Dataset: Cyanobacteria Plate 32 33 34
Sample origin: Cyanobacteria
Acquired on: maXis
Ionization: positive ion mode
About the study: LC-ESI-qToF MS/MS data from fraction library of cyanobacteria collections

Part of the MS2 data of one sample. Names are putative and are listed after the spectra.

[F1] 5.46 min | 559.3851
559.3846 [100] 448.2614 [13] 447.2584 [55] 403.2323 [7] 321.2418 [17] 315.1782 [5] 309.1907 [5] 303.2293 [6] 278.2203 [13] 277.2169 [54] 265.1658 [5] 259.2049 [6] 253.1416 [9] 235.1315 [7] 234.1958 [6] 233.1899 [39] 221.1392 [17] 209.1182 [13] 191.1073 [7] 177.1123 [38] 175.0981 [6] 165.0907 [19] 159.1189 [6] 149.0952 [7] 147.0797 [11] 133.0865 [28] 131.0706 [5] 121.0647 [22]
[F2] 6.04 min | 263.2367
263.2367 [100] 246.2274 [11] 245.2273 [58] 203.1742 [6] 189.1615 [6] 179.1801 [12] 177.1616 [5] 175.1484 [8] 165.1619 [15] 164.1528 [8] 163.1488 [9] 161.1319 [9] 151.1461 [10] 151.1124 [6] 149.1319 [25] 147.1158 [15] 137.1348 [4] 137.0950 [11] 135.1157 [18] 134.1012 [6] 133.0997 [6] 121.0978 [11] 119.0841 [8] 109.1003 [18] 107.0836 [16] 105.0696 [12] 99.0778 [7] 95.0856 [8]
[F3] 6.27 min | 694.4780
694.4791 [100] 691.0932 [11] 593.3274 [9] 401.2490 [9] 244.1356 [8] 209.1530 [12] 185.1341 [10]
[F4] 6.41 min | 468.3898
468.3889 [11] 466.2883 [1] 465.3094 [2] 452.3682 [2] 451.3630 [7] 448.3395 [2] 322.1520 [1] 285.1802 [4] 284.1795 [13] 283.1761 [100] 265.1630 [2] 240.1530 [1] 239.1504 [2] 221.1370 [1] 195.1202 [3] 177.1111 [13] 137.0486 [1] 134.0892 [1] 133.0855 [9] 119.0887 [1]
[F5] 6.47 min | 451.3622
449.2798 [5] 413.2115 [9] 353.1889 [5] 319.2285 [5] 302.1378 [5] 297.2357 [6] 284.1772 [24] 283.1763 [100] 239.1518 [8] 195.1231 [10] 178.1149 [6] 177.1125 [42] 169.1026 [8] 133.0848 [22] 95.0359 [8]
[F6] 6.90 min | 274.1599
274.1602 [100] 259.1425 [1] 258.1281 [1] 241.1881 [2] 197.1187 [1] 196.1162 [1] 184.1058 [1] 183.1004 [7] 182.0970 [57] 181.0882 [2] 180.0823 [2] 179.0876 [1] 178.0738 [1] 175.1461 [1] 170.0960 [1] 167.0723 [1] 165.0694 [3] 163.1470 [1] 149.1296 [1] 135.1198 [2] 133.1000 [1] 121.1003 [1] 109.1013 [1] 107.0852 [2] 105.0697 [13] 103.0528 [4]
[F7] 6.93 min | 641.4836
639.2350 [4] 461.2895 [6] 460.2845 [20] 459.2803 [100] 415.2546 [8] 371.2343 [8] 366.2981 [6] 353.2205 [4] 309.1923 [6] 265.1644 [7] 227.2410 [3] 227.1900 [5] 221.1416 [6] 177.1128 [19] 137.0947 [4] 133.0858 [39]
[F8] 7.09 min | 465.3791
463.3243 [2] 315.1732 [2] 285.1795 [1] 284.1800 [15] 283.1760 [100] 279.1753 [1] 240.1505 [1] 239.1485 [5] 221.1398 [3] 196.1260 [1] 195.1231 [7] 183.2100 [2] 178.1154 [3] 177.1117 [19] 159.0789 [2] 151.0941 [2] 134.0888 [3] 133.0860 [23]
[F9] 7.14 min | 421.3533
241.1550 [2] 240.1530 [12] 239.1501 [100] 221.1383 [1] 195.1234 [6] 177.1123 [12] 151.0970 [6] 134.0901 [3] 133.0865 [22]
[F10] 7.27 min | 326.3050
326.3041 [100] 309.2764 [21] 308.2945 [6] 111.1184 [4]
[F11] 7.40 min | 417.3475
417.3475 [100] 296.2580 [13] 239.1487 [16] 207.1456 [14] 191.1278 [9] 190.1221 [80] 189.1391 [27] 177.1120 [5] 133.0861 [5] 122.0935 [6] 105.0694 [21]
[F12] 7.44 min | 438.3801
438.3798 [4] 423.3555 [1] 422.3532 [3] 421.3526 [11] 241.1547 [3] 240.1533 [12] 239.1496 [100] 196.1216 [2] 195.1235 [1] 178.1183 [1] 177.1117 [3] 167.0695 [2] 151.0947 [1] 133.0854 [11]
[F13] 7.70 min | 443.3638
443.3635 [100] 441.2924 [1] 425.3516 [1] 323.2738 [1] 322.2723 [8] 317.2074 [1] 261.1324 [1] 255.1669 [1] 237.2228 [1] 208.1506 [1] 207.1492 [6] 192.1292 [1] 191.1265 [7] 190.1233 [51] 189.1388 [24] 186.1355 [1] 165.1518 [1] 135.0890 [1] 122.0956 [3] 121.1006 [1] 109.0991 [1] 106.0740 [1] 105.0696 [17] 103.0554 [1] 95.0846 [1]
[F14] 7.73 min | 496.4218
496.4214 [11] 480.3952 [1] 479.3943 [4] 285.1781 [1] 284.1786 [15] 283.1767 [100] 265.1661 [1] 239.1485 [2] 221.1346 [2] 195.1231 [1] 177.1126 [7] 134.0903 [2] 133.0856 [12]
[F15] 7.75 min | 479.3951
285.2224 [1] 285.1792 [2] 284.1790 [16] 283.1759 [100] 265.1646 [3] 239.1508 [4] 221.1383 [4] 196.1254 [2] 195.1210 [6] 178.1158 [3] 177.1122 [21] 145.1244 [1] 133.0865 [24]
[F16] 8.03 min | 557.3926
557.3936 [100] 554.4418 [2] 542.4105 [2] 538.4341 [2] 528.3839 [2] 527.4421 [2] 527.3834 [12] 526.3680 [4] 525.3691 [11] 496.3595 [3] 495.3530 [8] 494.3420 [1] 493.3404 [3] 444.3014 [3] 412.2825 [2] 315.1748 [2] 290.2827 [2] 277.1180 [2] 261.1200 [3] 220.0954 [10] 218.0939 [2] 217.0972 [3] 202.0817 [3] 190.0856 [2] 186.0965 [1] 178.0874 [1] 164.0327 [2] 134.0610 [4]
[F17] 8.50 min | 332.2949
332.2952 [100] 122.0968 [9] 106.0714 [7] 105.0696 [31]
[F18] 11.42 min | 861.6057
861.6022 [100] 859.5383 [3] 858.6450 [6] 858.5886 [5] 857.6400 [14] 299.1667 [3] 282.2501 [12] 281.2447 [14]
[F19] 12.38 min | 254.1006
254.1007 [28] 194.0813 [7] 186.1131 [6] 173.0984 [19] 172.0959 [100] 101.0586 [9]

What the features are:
F1 (559.3851): Likely formula C30H54O9 ([M+H]+, ion C30H55O9+).
Chance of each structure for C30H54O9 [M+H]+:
Anapoe-X-114, CC(C)(C)CC(C)(C)c1ccc(OCCOCCOCCOCCOCCOCCOCCOCCO)cc1, p=0.46
other, p=0.54
Annotated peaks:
m/z 559.3846 precursor
m/z 447.2584 C22H39O9+
m/z 403.2323 C20H35O8+
m/z 321.2418 C20H33O3+
m/z 315.1782 C16H27O6+
m/z 309.1907 C14H29O7+
m/z 277.2169 C18H29O2+
m/z 265.1658 C12H25O6+
m/z 259.2049 C18H27O+
m/z 253.1416 C14H21O4+
m/z 235.1315 C14H19O3+
m/z 233.1899 C16H25O+
m/z 221.1392 C10H21O5+
m/z 209.1182 C12H17O3+
m/z 191.1073 C12H15O2+
m/z 177.1123 C8H17O4+
m/z 165.0907 C10H13O2+
m/z 149.0952 C10H13O+
m/z 147.0797 C10H11O+
m/z 133.0865 C6H13O3+
m/z 131.0706 C6H11O3+
m/z 121.0647 C8H9O+
F2 (263.2367): Ion formula C18H31O+; adduct and structure open. Class: Fatty Acyls.
Annotated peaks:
m/z 263.2367 precursor
m/z 245.2273 C18H29+ (loss of H2O)
m/z 179.1801 C13H23+ (loss of C5H8O)
m/z 175.1484 C13H19+ (loss of C5H12O)
m/z 163.1488 C12H19+
m/z 161.1319 C12H17+
m/z 151.1124 C10H15O+
m/z 149.1319 C11H17+
m/z 147.1158 C11H15+
m/z 137.0950 C9H13O+
m/z 135.1157 C10H15+
m/z 109.1003 C8H13+
m/z 105.0696 C8H9+
m/z 95.0856 C7H11+
F3 (694.4780): Unknown.
F4 (468.3898): Likely formula C24H50O7 ([M+NH4]+, ion C24H54NO7+). Class: Organooxygen compounds.
Chance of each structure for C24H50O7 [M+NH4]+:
Hexaethylene glycol monododecyl ether, CCCCCCCCCCCCOCCOCCOCCOCCOCCOCCO, p=0.45
CCCCCCCCCCC(C)OCCOCCOCCOCCOCCOCCO (in silico), p=0.04
CCCCCCCC(CCCC)OCCOCCOCCOCCOCCOCCO, p=0.03
other, p=0.48
Annotated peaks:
m/z 468.3889 precursor
m/z 451.3630 C24H51O7+ (loss of NH3)
m/z 283.1761 C12H27O7+
F5 (451.3622): Ion formula C24H51O7+; adduct and structure open. Another ion of the same compound would help confirm this.
Annotated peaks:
m/z 283.1763 C12H27O7+
m/z 195.1231 C8H19O5+
F6 (274.1599): Likely formula C20H19N ([M+H]+, ion C20H20N+). Class: Benzene and substituted derivatives.
Annotated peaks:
m/z 274.1602 precursor
m/z 182.0970 C13H12N+ (loss of C7H8)
m/z 165.0694 C13H9+
m/z 105.0697 C8H9+
F7 (641.4836): Likely formula C33H68O11 ([M+H]+, ion C33H69O11+). Class: Organooxygen compounds.
Chance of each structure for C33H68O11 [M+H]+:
CCCCCCCCCCCC(C)OCCOCCOCCOCCOCCOCCOCCOCCOCCOCCO, p=0.24
C13-Alcohol-10-ethoxylate, CCCCCCCCCCCCCOCCOCCOCCOCCOCCOCCOCCOCCOCCOCCO, p=0.04
other, p=0.72
Annotated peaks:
m/z 459.2803 C20H43O11+
m/z 415.2546 C18H39O10+
m/z 309.1923 C14H29O7+
m/z 265.1644 C12H25O6+
m/z 177.1128 C8H17O4+
m/z 133.0858 C6H13O3+
F8 (465.3791): Likely formula C25H52O7 ([M+H]+, ion C25H53O7+). Class: Organooxygen compounds.
Chance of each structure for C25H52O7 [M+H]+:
CCCCCCCCCCCCCOCCOCCOCCOCCOCCOCCO, p=0.08
CCCCCCCCC(CCCC)OCCOCCOCCOCCOCCOCCO, p=0.04
CCCCCCCC(CCCCC)OCCOCCOCCOCCOCCOCCO, p=0.04
CCCCCCCCCCCC(C)OCCOCCOCCOCCOCCOCCO (in silico), p=0.03
other, p=0.81
Annotated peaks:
m/z 283.1760 C12H27O7+
m/z 239.1485 C10H23O6+
m/z 195.1231 C8H19O5+
F9 (421.3533): Likely formula C23H48O6 ([M+H]+, ion C23H49O6+). Class: Organooxygen compounds.
Chance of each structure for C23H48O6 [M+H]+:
2-[2-[2-[2-(2-tridecoxyethoxy)ethoxy]ethoxy]ethoxy]ethanol, CCCCCCCCCCCCCOCCOCCOCCOCCOCCO, p=0.46
CC(C)CC(C)CC(C)CC(C)COCCOCCOCCOCCOCCO, p=0.04
CC(C)CC(C)CCCC(C)CCOCCOCCOCCOCCOCCO, p=0.03
other, p=0.47
Annotated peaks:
m/z 239.1501 C10H23O6+
m/z 195.1234 C8H19O5+
m/z 151.0970 C6H15O4+
F10 (326.3050): Ion formula C20H40NO2+; adduct and structure open.
Annotated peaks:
m/z 326.3041 precursor
m/z 309.2764 C20H37O2+ (loss of NH3)
m/z 308.2945 C20H38NO+ (loss of H2O)
F11 (417.3475): Likely formula C26H44N2O2 ([M+H]+, ion C26H45N2O2+).
Chance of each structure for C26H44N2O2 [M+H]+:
CCCCCCCCCCCCCC(=O)NCCCC(=O)NCCc1ccccc1 (in silico), p=0.16
other, p=0.84
Annotated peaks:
m/z 417.3475 precursor
m/z 296.2580 C18H34NO2+
m/z 190.1221 C12H16NO+
m/z 189.1391 C12H17N2+
m/z 105.0694 C8H9+
F12 (438.3801): Likely formula C23H48O6 ([M+NH4]+, ion C23H52NO6+). Class: Organooxygen compounds.
Chance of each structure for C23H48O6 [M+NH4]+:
2-[2-[2-[2-(2-tridecoxyethoxy)ethoxy]ethoxy]ethoxy]ethanol, CCCCCCCCCCCCCOCCOCCOCCOCCOCCO, p=0.16
CCCCCCCCCCCC(C)OCCOCCOCCOCCOCCO (in silico), p=0.12
other, p=0.72
Annotated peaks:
m/z 438.3798 precursor
m/z 421.3526 C23H49O6+ (loss of NH3)
m/z 239.1496 C10H23O6+
F13 (443.3638): Likely formula C28H46N2O2 ([M+H]+, ion C28H47N2O2+).
Chance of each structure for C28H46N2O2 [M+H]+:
CCCCCCC=CCCCCCCCC(=O)NCCCC(=O)NCCc1ccccc1 (in silico), p=0.23
other, p=0.77
Annotated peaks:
m/z 443.3635 precursor
m/z 322.2723 C20H36NO2+
m/z 207.1492 C12H19N2O+
m/z 190.1233 C12H16NO+
m/z 189.1388 C12H17N2+
m/z 122.0956 C8H12N+
m/z 105.0696 C8H9+
F14 (496.4218): Likely formula C26H54O7 ([M+NH4]+, ion C26H58NO7+).
Chance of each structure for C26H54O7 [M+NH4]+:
3,6,9,12,15,18-Hexaoxadotriacontan-1-ol, CCCCCCCCCCCCCCOCCOCCOCCOCCOCCOCCO, p=0.28
CCCCCCCCCCCCC(C)OCCOCCOCCOCCOCCOCCO (in silico), p=0.05
other, p=0.67
Annotated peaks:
m/z 496.4214 precursor
m/z 479.3943 C26H55O7+ (loss of NH3)
m/z 283.1767 C12H27O7+
F15 (479.3951): Likely formula C26H54O7 ([M+H]+, ion C26H55O7+).
Chance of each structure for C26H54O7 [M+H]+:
CCCCCCCCCCCCC(C)OCCOCCOCCOCCOCCOCCO (in silico), p=0.12
3,6,9,12,15,18-Hexaoxadotriacontan-1-ol, CCCCCCCCCCCCCCOCCOCCOCCOCCOCCOCCO, p=0.12
other, p=0.76
Annotated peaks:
m/z 283.1759 C12H27O7+
F16 (557.3926): Likely formula C31H54N2O5 ([M+Na]+, ion C31H54N2NaO5+).
Chance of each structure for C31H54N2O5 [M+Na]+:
CCCCCCCCCC(C)=CC(CC=CCCC(=O)N(C)C(COC)C(=O)N1CCCC1C(C)=O)OC, p=0.33
other, p=0.67
Annotated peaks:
m/z 557.3936 precursor
m/z 527.3834 C30H52N2NaO4+ (loss of CH2O)
m/z 525.3691 C30H50N2NaO4+ (loss of CH4O)
m/z 495.3530 C29H48N2NaO3+ (loss of C2H6O2)
m/z 412.2825 C24H39NNaO3+
m/z 261.1200 C12H18N2NaO3+
m/z 190.0856 C11H12NO2+
m/z 164.0327 C6H7NNaO3+
m/z 134.0610 C8H8NO+
F17 (332.2949): Likely formula C22H37NO ([M+H]+, ion C22H38NO+). Class: Fatty Acyls.
Annotated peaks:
m/z 332.2952 precursor
m/z 122.0968 C8H12N+
m/z 105.0696 C8H9+
F18 (861.6057): Unknown.
F19 (254.1006): Likely formula C10H17NO5 ([M+Na]+, ion C10H17NNaO5+). Class: Carboxylic acids and derivatives.
Chance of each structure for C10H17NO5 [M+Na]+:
2-[acetyl(2-acetyloxyethyl)amino]ethyl acetate, CC(=O)OCCN(CCOC(C)=O)C(C)=O, p=0.42
(2-acetamido-3-acetyloxybutyl) acetate, CC(=O)NC(COC(C)=O)C(C)OC(C)=O, p=0.04
CC(=O)OCC(COC(C)=O)N(C)C(C)=O (in silico), p=0.03
other, p=0.51
Annotated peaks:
m/z 254.1007 precursor
m/z 194.0813 C10H12NO3+ (loss of H5NaO2)
m/z 186.1131 C9H16NO3+ (loss of CHNaO2)
m/z 172.0959 C8H14NO3+ (loss of C2H3NaO2)
m/z 101.0586 C5H9O2+
